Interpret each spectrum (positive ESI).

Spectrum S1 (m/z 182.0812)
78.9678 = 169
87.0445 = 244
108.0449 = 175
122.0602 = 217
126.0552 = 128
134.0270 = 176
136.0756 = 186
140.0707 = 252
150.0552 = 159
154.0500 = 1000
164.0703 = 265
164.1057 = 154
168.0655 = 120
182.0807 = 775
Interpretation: The ion is C9H12NO3+. RT = 103 s.
Fragment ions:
87.0445: C4H7O2+ (C5H5NO lost)
108.0449: C6H6NO+ (C3H6O2 lost)
122.0602: C7H8NO+ (C2H4O2 lost)
126.0552: C6H8NO2+ (C3H4O lost)
136.0756: C8H10NO+ (CH2O2 lost)
140.0707: C7H10NO2+ (C2H2O lost)
150.0552: C8H8NO2+ (CH4O lost)
154.0500: C7H8NO3+ (C2H4 lost)
164.0703: C9H10NO2+ (H2O lost)
168.0655: C8H10NO3+ (CH2 lost)
182.0807: C9H12NO3+ precursor

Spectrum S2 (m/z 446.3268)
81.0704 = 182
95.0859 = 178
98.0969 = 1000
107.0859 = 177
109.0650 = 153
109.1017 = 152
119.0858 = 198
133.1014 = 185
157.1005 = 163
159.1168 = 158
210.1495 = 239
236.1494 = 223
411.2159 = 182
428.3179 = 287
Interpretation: The ion is C27H44NO4+. RT = 599 s.
Fragment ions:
81.0704: C6H9+
95.0859: C7H11+
98.0969: C6H12N+
107.0859: C8H11+
109.0650: C7H9O+
109.1017: C8H13+
119.0858: C9H11+
133.1014: C10H13+
159.1168: C12H15+
210.1495: C12H20NO2+
428.3179: C27H42NO3+ (H2O lost)

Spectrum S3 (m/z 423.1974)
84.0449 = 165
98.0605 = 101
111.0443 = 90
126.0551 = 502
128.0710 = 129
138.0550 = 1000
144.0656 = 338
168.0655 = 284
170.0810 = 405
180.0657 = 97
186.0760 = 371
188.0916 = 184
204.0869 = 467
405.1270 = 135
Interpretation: C17H31N2O10+; most likely C17H30N2O10 as [M+H]+. No structure assigned. Class: Organooxygen compounds. RT = 110 s.
Fragment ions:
84.0449: C4H6NO+
98.0605: C5H8NO+
111.0443: C6H7O2+
126.0551: C6H8NO2+
128.0710: C6H10NO2+
138.0550: C7H8NO2+
144.0656: C6H10NO3+
168.0655: C8H10NO3+
170.0810: C8H12NO3+
180.0657: C9H10NO3+
186.0760: C8H12NO4+
188.0916: C8H14NO4+
204.0869: C8H14NO5+

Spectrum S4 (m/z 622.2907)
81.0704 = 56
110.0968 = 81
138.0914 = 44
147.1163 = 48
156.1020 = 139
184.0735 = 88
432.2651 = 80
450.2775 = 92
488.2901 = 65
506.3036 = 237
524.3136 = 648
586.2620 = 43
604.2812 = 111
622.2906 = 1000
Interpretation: Formula C35H41F2N3O3S ([M+H]+), rings plus double bonds: 16. No structure assigned. RT = 610 s.
Fragment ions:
81.0704: C6H9+
110.0968: C7H12N+
138.0914: C8H12NO+
147.1163: C11H15+
156.1020: C8H14NO2+
506.3036: C31H41FN3S+
604.2812: C35H40F2N3O2S+ (H2O lost)
622.2906: C35H42F2N3O3S+ precursor

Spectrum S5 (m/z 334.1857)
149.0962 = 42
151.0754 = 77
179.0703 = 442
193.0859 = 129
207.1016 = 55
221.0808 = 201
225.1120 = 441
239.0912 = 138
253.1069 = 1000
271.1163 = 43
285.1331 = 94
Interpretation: C15H28NO7+; most likely C15H24O7 as [M+NH4]+. No structure assigned. RT = 431 s.
Fragment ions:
149.0962: C10H13O+
151.0754: C9H11O2+
179.0703: C10H11O3+
207.1016: C12H15O3+
221.0808: C12H13O4+
225.1120: C12H17O4+
239.0912: C12H15O5+ (C3H13NO2 lost)
253.1069: C13H17O5+ (C2H11NO2 lost)
285.1331: C14H21O6+ (CH7NO lost)

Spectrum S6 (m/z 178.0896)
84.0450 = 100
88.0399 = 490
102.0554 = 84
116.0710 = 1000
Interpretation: The ion is C7H16NO2S+. RT = 34 s.
Possible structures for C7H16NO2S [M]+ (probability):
(3-amino-4-methoxy-4-oxobutyl)-dimethylsulfanium, COC(=O)C(N)CC[S+](C)C (31%)
other (69%)
Fragment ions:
84.0450: C4H6NO+ (C3H10OS lost)
88.0399: C3H6NO2+ (C4H10S lost)
102.0554: C4H8NO2+ (C3H8S lost)
116.0710: C5H10NO2+ (C2H6S lost)

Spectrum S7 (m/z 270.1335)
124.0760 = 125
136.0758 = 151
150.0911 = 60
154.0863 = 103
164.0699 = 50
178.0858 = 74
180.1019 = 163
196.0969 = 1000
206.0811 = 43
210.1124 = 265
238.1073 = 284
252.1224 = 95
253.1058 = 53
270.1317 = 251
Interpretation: The ion is C13H20NO5+. RT = 316 s.
Fragment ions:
124.0760: C7H10NO+
136.0758: C8H10NO+
150.0911: C9H12NO+
154.0863: C8H12NO2+
180.1019: C10H14NO2+ (C3H6O3 lost)
196.0969: C10H14NO3+ (C3H6O2 lost)
206.0811: C11H12NO3+ (C2H8O2 lost)
210.1124: C11H16NO3+ (C2H4O2 lost)
238.1073: C12H16NO4+ (CH4O lost)
270.1317: C13H20NO5+ precursor

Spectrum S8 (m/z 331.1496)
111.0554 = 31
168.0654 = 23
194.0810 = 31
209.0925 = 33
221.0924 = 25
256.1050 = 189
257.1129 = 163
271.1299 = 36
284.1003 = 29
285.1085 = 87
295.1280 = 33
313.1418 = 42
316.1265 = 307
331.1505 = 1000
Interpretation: C14H23N2O7+; most likely C14H22N2O7 as [M+H]+. No structure assigned. Class: Carboxylic acids and derivatives. RT = 67 s.
Fragment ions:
111.0554: C5H7N2O+
168.0654: C8H10NO3+
194.0810: C10H12NO3+
209.0925: C10H13N2O3+
221.0924: C11H13N2O3+
257.1129: C11H17N2O5+ (C3H6O2 lost)
271.1299: C12H19N2O5+ (C2H4O2 lost)
285.1085: C12H17N2O6+ (C2H6O lost)
313.1418: C14H21N2O6+ (H2O lost)
316.1265: C13H20N2O7+•
331.1505: C14H23N2O7+ precursor

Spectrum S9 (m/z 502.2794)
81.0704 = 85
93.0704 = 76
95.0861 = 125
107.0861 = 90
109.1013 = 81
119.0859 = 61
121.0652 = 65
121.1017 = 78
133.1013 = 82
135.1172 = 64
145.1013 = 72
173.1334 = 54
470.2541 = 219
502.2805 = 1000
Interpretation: The ion is C28H40NO7+. RT = 647 s.
Fragment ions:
81.0704: C6H9+
93.0704: C7H9+
95.0861: C7H11+
107.0861: C8H11+
109.1013: C8H13+
119.0859: C9H11+
121.0652: C8H9O+
121.1017: C9H13+
133.1013: C10H13+
135.1172: C10H15+
145.1013: C11H13+
173.1334: C13H17+
470.2541: C27H36NO6+ (CH4O lost)
502.2805: C28H40NO7+ precursor

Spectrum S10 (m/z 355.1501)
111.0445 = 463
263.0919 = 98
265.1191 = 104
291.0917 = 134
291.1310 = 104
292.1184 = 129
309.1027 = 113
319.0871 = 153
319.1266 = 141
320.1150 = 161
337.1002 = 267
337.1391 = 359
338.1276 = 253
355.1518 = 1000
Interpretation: The ion is C16H23N2O7+. Another ion of the same compound would help confirm this. RT = 129 s.
Fragment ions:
111.0445: C6H7O2+
263.0919: C14H15O5+ (C2H8N2O2 lost)
265.1191: C13H17N2O4+ (C3H6O3 lost)
292.1184: C15H18NO5+ (CH5NO2 lost)
320.1150: C16H18NO6+ (H2O + NH3 lost)
337.1391: C16H21N2O6+ (H2O lost)
355.1518: C16H23N2O7+ precursor

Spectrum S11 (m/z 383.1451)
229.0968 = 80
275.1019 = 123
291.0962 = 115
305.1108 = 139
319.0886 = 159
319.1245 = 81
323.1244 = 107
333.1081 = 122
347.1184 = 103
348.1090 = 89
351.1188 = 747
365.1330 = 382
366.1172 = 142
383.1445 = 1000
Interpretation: C17H23N2O8+; most likely C17H22N2O8 as [M+H]+. No structure assigned. RT = 172 s.
Fragment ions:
229.0968: C13H13N2O2+
275.1019: C11H17NO7+•
291.0962: C11H17NO8+•
305.1108: C12H19NO8+•
323.1244: C15H19N2O6+ (C2H4O2 lost)
333.1081: C16H17N2O6+ (CH6O2 lost)
348.1090: C17H18NO7+ (H2O + NH3 lost)
351.1188: C16H19N2O7+ (CH4O lost)
383.1445: C17H23N2O8+ precursor

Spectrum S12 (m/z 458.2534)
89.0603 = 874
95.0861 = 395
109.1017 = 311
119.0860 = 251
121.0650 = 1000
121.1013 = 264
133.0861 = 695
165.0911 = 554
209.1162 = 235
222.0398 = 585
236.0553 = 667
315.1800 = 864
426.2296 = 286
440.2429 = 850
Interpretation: Tentative composition C26H36NO6+. RT = 645 s.
Fragment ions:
95.0861: C7H11+
109.1017: C8H13+
119.0860: C9H11+
121.0650: C8H9O+
121.1013: C9H13+
165.0911: C10H13O2+
222.0398: C10H8NO5+
236.0553: C11H10NO5+
315.1800: C16H27O6+
426.2296: C25H32NO5+ (CH4O lost)
440.2429: C26H34NO5+ (H2O lost)

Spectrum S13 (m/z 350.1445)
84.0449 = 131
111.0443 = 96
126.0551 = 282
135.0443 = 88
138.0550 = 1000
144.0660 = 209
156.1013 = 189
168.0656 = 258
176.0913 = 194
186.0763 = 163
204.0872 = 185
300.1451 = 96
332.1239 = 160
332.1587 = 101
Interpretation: The ion is C14H24NO9+. RT = 67 s.
Fragment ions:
84.0449: C4H6NO+
111.0443: C6H7O2+
126.0551: C6H8NO2+
135.0443: C8H7O2+
138.0550: C7H8NO2+
144.0660: C6H10NO3+
168.0656: C8H10NO3+
176.0913: C7H14NO4+
186.0763: C8H12NO4+
204.0872: C8H14NO5+

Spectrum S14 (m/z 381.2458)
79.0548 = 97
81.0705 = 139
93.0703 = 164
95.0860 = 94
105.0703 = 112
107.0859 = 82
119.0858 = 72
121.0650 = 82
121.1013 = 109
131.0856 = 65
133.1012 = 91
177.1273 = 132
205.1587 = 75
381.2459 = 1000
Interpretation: The ion is best explained as C22H37O3S+. RT = 491 s.
Fragment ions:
79.0548: C6H7+
81.0705: C6H9+
93.0703: C7H9+
95.0860: C7H11+
105.0703: C8H9+
107.0859: C8H11+
119.0858: C9H11+
121.0650: C8H9O+
121.1013: C9H13+
131.0856: C10H11+
133.1012: C10H13+
177.1273: C12H17O+
205.1587: C14H21O+
381.2459: C22H37O3S+ precursor

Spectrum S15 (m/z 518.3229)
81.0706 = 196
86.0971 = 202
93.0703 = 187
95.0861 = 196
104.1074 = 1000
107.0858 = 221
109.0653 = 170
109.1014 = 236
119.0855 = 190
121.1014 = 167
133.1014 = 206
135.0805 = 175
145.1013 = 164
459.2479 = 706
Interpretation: C24H50NNaO7P+; most likely C24H50NO7P as [M+Na]+. No structure assigned. Class: Glycerophospholipids. RT = 616 s.
Fragment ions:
81.0706: C6H9+
86.0971: C5H12N+
93.0703: C7H9+
95.0861: C7H11+
104.1074: C5H14NO+
107.0858: C8H11+
109.0653: C7H9O+
109.1014: C8H13+
119.0855: C9H11+
121.1014: C9H13+
133.1014: C10H13+
135.0805: C9H11O+
145.1013: C11H13+
459.2479: C21H41NaO7P+ (C3H9N lost)

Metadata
Source given for the study: environmental samples
Acquired on: Q Exactive
Preparation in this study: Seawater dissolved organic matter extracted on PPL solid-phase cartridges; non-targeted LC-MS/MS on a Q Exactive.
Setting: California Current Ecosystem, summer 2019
Extract: PPL solid-phase extraction
Material: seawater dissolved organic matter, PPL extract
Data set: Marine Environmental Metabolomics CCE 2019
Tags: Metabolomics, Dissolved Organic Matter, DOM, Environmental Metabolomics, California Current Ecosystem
